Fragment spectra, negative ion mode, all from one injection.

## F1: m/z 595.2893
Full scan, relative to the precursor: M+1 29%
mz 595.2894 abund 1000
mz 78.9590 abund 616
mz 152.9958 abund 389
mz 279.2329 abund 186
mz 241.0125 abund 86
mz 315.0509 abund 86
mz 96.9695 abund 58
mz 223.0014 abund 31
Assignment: [M-H]- of LPI 18:2, C27H49O12P (rule-based lipid annotation). Elutes at 6.5 min. Collision energy 57.
Peaks:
- 595.2894 C27H48O12P- (precursor)
- 315.0509 C16H11O7-
- 279.2329 C18H31O2-
- 241.0125 C6H10O8P-
- 223.0014 C6H8O7P-
- 152.9958 C3H6O5P-
- 96.9695 H2O4P-
- 78.9590 O3P-

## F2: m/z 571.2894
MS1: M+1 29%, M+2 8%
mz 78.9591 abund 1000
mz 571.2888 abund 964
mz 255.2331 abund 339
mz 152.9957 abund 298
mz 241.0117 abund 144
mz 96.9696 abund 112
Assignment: Lipid: LPI 16:0 (C25H49O12P, [M-H]-). Elutes at 6.6 min. Collision energy 57.
Peaks:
- 571.2888 C25H48O12P- (precursor)
- 255.2331 C16H31O2-
- 241.0117 C6H10O8P-
- 152.9957 C3H6O5P-
- 96.9696 H2O4P-
- 78.9591 O3P-

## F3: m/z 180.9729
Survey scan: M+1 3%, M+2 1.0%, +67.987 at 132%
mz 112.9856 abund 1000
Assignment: Likely formula C2HF3O2 ([M-H+HCOONa]-, ion C3HF3NaO4-). This ion alone may not settle the call. Estimated probability 0.91. Elutes at 7.5 min. Collision energy 57.
Peaks:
- 112.9856 C2F3O2- (loss of CHNaO2)

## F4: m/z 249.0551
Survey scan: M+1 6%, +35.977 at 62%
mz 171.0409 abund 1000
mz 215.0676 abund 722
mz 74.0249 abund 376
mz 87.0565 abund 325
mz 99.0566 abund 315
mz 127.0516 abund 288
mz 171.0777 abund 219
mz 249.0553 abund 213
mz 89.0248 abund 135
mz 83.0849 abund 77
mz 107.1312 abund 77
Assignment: Ion formula C8H13N2O5S-; adduct and structure open. Estimated probability 1.00. Elutes at 6.7 min. Collision energy 57.
Peaks:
- 249.0553 C8H13N2O5S- (precursor)
- 215.0676 C8H11N2O5- (loss of H2S)
- 171.0777 C7H11N2O3- (loss of CH2O2S)
- 171.0409 C6H7N2O4- (loss of C2H6OS)
- 127.0516 C5H7N2O2- (loss of C3H6O3S)
- 99.0566 C4H7N2O- (loss of C4H6O4S)
- 89.0248 C3H5O3- (loss of C5H8N2O2S)
- 87.0565 C3H7N2O- (loss of C5H6O4S)
- 74.0249 C2H4NO2- (loss of C6H9NO3S)

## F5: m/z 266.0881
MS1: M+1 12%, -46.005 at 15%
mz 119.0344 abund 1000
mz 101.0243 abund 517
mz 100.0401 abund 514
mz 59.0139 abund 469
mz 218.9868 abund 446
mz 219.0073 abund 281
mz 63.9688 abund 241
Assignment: Ion formula C9H16NO8-; adduct and structure open. Estimated probability 1.00. Elutes at 7.5 min. Collision energy 57.
Peaks:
- 119.0344 C4H7O4- (loss of C5H9NO4)
- 101.0243 C4H5O3- (loss of C5H11NO5)
- 100.0401 C4H6NO2- (loss of C5H10O6)
- 59.0139 C2H3O2-

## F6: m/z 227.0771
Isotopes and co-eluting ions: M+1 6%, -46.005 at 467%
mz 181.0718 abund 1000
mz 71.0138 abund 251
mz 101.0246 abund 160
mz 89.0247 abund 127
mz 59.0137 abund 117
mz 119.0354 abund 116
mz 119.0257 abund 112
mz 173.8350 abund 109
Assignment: Ion formula C7H15O8-; adduct and structure open. Estimated probability 1.00. Elutes at 7.9 min. Collision energy 57.
Peaks:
- 181.0718 C6H13O6- (loss of CH2O2)
- 119.0354 C4H7O4- (loss of C3H8O4)
- 101.0246 C4H5O3- (loss of C3H10O5)
- 89.0247 C3H5O3- (loss of C4H10O5)
- 71.0138 C3H3O2- (loss of C4H12O6)
- 59.0137 C2H3O2- (loss of C5H12O6)

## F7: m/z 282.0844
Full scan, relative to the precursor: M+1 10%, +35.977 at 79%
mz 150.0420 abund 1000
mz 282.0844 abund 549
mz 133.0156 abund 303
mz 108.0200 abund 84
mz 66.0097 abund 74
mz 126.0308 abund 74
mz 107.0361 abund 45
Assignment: Level 2: Guanosine | C10H13N5O5 | [M-H]- | C1(CO)OC(n2cnc3c(=O)[nH]c(N)nc32)C(O)C1O. Elutes at 7.2 min. Collision energy 57.
Peaks:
- 282.0844 C10H12N5O5- (precursor)
- 150.0420 C5H4N5O- (loss of C5H8O4)
- 126.0308 C4H4N3O2- (loss of C6H8N2O3)
- 108.0200 C4H2N3O- (loss of C6H10N2O4)
- 107.0361 C4H3N4- (loss of C6H9NO5)

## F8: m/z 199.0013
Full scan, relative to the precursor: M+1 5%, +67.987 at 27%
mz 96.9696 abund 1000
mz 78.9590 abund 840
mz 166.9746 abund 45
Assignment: Likely formula C4H9O7P ([M-H]-, ion C4H8O7P-). Estimated probability 1.00. Elutes at 8.0 min. Collision energy 57.
Peaks:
- 166.9746 C3H4O6P- (loss of CH4O)
- 96.9696 H2O4P- (loss of C4H6O3)
- 78.9590 O3P- (loss of C4H8O4)
Possible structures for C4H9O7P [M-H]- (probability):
- 0.49 Erythrose 4-phosphate, O=CC(O)C(O)COP(=O)(O)O
- 0.06 phosphono 2,3-dihydroxybutanoate, CC(O)C(O)C(=O)OP(=O)(O)O
- 0.45 something else

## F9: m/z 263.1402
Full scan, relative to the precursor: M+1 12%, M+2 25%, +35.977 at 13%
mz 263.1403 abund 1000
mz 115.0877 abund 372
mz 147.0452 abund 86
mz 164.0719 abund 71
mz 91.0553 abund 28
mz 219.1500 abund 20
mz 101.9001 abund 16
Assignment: [M-H]- of Valylphenylalanine (C14H20N2O3); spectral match. CC(C)C(N)C(=O)NC(Cc1ccccc1)C(=O)O. Elutes at 6.6 min. Collision energy 57.
Peaks:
- 263.1403 C14H19N2O3- (precursor)
- 219.1500 C13H19N2O- (loss of CO2)
- 164.0719 C9H10NO2- (loss of C5H9NO)
- 147.0452 C9H7O2- (loss of C5H12N2O)
- 115.0877 C5H11N2O- (loss of C9H8O2)
- 91.0553 C7H7- (loss of C7H12N2O3)

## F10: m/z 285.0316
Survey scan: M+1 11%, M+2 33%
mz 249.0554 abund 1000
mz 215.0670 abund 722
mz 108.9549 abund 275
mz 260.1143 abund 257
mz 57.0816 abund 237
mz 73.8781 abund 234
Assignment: Likely formula C8H14N2O5S ([M+Cl]-, ion C8H14ClN2O5S-). This ion alone may not settle the call. Estimated probability 0.92. Elutes at 6.7 min. Collision energy 57.
Peaks:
- 249.0554 C8H13N2O5S- (loss of HCl)
- 215.0670 C8H11N2O5- (loss of H3ClS)

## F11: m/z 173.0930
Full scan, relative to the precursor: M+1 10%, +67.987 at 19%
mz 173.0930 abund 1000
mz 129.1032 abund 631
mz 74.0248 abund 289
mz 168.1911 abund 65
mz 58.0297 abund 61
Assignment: Likely formula C7H14N2O3 ([M-H]-, ion C7H13N2O3-). Estimated probability 1.00. Elutes at 7.9 min. Collision energy 57.
Peaks:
- 173.0930 C7H13N2O3- (precursor)
- 129.1032 C6H13N2O- (loss of CO2)
- 74.0248 C2H4NO2- (loss of C5H9NO)
- 58.0297 C2H4NO- (loss of C5H9NO2)
Possible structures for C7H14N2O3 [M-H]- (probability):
- 0.46 val-gly, CC(C)C(N)C(=O)NCC(=O)O
- 0.54 something else

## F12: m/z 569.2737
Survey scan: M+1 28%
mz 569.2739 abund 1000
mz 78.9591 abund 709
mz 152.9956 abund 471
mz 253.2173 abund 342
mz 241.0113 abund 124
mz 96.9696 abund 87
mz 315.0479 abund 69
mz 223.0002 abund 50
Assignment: Level 3: LPI 16:1 | C25H47O12P | [M-H]-. Elutes at 6.6 min. Collision energy 57.
Peaks:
- 569.2739 C25H46O12P- (precursor)
- 315.0479 C9H16O10P-
- 253.2173 C16H29O2-
- 241.0113 C6H10O8P-
- 223.0002 C6H8O7P-
- 152.9956 C3H6O5P-
- 96.9696 H2O4P-
- 78.9591 O3P-

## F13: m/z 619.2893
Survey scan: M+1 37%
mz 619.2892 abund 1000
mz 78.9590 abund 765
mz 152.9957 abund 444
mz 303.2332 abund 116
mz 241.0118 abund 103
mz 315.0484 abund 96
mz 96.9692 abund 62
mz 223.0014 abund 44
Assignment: [M-H]- of LPI 20:4, C29H49O12P (rule-based lipid annotation). Elutes at 6.5 min. Collision energy 57.
Peaks:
- 619.2892 C29H48O12P- (precursor)
- 315.0484 C9H16O10P-
- 303.2332 C20H31O2-
- 241.0118 C6H10O8P-
- 223.0014 C6H8O7P-
- 152.9957 C3H6O5P-
- 96.9692 H2O4P-
- 78.9590 O3P-

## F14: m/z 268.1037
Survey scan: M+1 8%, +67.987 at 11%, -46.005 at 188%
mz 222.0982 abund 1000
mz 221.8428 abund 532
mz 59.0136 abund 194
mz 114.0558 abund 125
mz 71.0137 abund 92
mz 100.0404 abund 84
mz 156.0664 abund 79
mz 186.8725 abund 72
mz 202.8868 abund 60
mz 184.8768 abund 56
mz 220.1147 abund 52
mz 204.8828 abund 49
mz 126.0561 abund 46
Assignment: Ion formula C9H18NO8-; adduct and structure open. Estimated probability 1.00. Elutes at 7.3 min. Collision energy 57.
Peaks:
- 222.0982 C8H16NO6- (loss of CH2O2)
- 156.0664 C7H10NO3- (loss of C2H8O5)
- 126.0561 C6H8NO2- (loss of C3H10O6)
- 114.0558 C5H8NO2- (loss of C4H10O6)
- 100.0404 C4H6NO2- (loss of C5H12O6)
- 71.0137 C3H3O2- (loss of C6H15NO6)
- 59.0136 C2H3O2-

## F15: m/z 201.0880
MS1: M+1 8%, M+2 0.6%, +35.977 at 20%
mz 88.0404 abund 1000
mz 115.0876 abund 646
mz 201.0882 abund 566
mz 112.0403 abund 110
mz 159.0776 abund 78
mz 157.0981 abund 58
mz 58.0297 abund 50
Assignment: Ion formula C8H13N2O4-; adduct and structure open. Estimated probability 0.95. Elutes at 6.5 min. Collision energy 57.
Peaks:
- 201.0882 C8H13N2O4- (precursor)
- 159.0776 C6H11N2O3- (loss of C2H2O)
- 157.0981 C7H13N2O2- (loss of CO2)
- 115.0876 C5H11N2O- (loss of C3H2O3)
- 112.0403 C5H6NO2- (loss of C3H7NO2)
- 88.0404 C3H6NO2- (loss of C5H7NO2)
- 58.0297 C2H4NO- (loss of C6H9NO3)

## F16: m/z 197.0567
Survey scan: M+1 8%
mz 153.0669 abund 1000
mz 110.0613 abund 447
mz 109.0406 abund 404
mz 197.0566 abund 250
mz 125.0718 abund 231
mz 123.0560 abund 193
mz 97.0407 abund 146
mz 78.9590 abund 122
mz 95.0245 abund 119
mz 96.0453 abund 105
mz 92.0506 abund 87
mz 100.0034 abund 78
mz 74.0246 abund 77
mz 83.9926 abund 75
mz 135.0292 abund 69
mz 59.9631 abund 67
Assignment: Ion formula C8H9N2O4-; adduct and structure open. Estimated probability 0.99. Elutes at 6.5 min. Collision energy 57.
Peaks:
- 197.0566 C8H9N2O4- (precursor)
- 153.0669 C7H9N2O2- (loss of CO2)
- 125.0718 C6H9N2O- (loss of C2O3)
- 123.0560 C6H7N2O- (loss of C2H2O3)
- 110.0613 C6H8NO- (loss of C2HNO3)
- 109.0406 C5H5N2O- (loss of C3H4O3)
- 100.0034 C3H2NO3- (loss of C5H7NO)
- 97.0407 C4H5N2O- (loss of C4H4O3)
- 96.0453 C5H6NO- (loss of C3H3NO3)
- 95.0245 C4H3N2O- (loss of C4H6O3)
- 92.0506 C6H6N- (loss of C2H3NO4)
- 74.0246 C2H4NO2- (loss of C6H5NO2)

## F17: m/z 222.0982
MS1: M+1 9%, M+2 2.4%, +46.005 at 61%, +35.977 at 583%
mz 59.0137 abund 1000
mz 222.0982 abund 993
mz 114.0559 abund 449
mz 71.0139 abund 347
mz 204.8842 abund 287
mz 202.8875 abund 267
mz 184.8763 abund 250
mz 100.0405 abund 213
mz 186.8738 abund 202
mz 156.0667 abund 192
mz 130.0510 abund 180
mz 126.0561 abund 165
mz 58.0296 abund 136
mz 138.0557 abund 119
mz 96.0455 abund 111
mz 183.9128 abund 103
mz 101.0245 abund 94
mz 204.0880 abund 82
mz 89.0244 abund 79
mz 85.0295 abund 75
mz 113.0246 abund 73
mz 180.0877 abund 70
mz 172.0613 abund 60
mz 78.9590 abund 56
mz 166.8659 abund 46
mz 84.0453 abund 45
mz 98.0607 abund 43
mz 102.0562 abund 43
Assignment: Ion formula C8H16NO6-; adduct and structure open. Likely class: Organooxygen compounds. Estimated probability 1.00. Elutes at 7.3 min. Collision energy 57.
Peaks:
- 222.0982 C8H16NO6- (precursor)
- 204.0880 C8H14NO5- (loss of H2O)
- 180.0877 C6H14NO5- (loss of C2H2O)
- 172.0613 C7H10NO4- (loss of CH6O2)
- 156.0667 C7H10NO3- (loss of CH6O3)
- 138.0557 C7H8NO2- (loss of CH8O4)
- 130.0510 C5H8NO3- (loss of C3H8O3)
- 126.0561 C6H8NO2- (loss of C2H8O4)
- 114.0559 C5H8NO2- (loss of C3H8O4)
- 113.0246 C5H5O3- (loss of C3H11NO3)
- 102.0562 C4H8NO2- (loss of C4H8O4)
- 101.0245 C4H5O3- (loss of C4H11NO3)
- 100.0405 C4H6NO2- (loss of C4H10O4)
- 98.0607 C5H8NO- (loss of C3H8O5)
- 96.0455 C5H6NO- (loss of C3H10O5)
- 89.0244 C3H5O3- (loss of C5H11NO3)
- 85.0295 C4H5O2- (loss of C4H11NO4)
- 84.0453 C4H6NO- (loss of C4H10O5)
- 71.0139 C3H3O2- (loss of C5H13NO4)
- 59.0137 C2H3O2- (loss of C6H13NO4)
- 58.0296 C2H4NO- (loss of C6H12O5)

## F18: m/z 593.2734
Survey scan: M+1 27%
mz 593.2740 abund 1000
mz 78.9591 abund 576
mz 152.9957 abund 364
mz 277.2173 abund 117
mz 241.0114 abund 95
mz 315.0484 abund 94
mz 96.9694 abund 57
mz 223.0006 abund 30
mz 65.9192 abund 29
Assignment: Fragments are those of a lysophosphatidylinositol. Mass fits LPI 18:3, C27H47O12P, as [M-H]-. Elutes at 6.5 min. Collision energy 57.
Peaks:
- 593.2740 C27H46O12P- (precursor)
- 315.0484 C9H16O10P-
- 277.2173 C18H29O2-
- 241.0114 C6H10O8P-
- 223.0006 C6H8O7P-
- 152.9957 C3H6O5P-
- 96.9694 H2O4P-
- 78.9591 O3P-

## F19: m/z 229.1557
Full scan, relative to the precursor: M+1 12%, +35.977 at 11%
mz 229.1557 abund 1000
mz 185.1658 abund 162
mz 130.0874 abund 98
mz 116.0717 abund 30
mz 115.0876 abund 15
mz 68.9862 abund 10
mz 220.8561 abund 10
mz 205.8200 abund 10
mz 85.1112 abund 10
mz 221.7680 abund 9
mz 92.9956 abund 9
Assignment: Likely formula C11H22N2O3 ([M-H]-, ion C11H21N2O3-). Estimated probability 0.98. Elutes at 6.6 min. Collision energy 57.
Peaks:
- 229.1557 C11H21N2O3- (precursor)
- 185.1658 C10H21N2O- (loss of CO2)
- 130.0874 C6H12NO2- (loss of C5H9NO)
- 116.0717 C5H10NO2- (loss of C6H11NO)
- 115.0876 C5H11N2O- (loss of C6H10O2)
Possible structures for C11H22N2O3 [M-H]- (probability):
- 0.24 Valylleucine, CC(C)CC(NC(=O)C(N)C(C)C)C(=O)O
- 0.15 ValylIsoleucine, CCC(C)C(NC(=O)C(N)C(C)C)C(=O)O
- 0.03 Leucylvaline, CC(C)CC(N)C(=O)NC(C(=O)O)C(C)C
- 0.58 something else

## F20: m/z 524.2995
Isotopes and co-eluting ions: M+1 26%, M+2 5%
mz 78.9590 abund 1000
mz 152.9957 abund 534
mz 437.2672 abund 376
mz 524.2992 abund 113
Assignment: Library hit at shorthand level: LPS 18:0 | C24H48NO9P | [M-H]-. Elutes at 6.5 min. Collision energy 57.
Peaks:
- 524.2992 C24H47NO9P- (precursor)
- 437.2672 C21H42O7P- (loss of C3H5NO2)
- 152.9957 C3H6O5P-
- 78.9590 O3P-

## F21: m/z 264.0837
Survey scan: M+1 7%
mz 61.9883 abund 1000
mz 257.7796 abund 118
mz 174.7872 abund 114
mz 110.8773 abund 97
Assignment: Ion formula C8H14N3O7-; adduct and structure open. Estimated probability 0.96. Elutes at 6.4 min. Collision energy 57.

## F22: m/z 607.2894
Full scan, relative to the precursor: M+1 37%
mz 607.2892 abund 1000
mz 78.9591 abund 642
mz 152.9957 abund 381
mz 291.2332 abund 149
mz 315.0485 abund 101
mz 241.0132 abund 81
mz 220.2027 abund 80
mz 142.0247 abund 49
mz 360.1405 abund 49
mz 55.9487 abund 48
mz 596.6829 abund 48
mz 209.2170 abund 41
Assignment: LPI 19:3, C28H49O12P, [M-H]-; lysophosphatidylinositol by its class-specific fragments. Elutes at 6.5 min. Collision energy 57.
Peaks:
- 607.2892 C28H48O12P- (precursor)
- 315.0485 C9H16O10P-
- 291.2332 C19H31O2-
- 152.9957 C3H6O5P-
- 78.9591 O3P-

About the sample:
Sample origin: Homo sapiens; Rickettsia parkeri
Instrument: Thermo Q Exactive HF hybrid Orbitrap
Sample metadata: treatment: Rickettsia parkeri infection; strain: A549; material: A549 cells; time: 4 days; genotype: Rickettsia parkeri & human
Project: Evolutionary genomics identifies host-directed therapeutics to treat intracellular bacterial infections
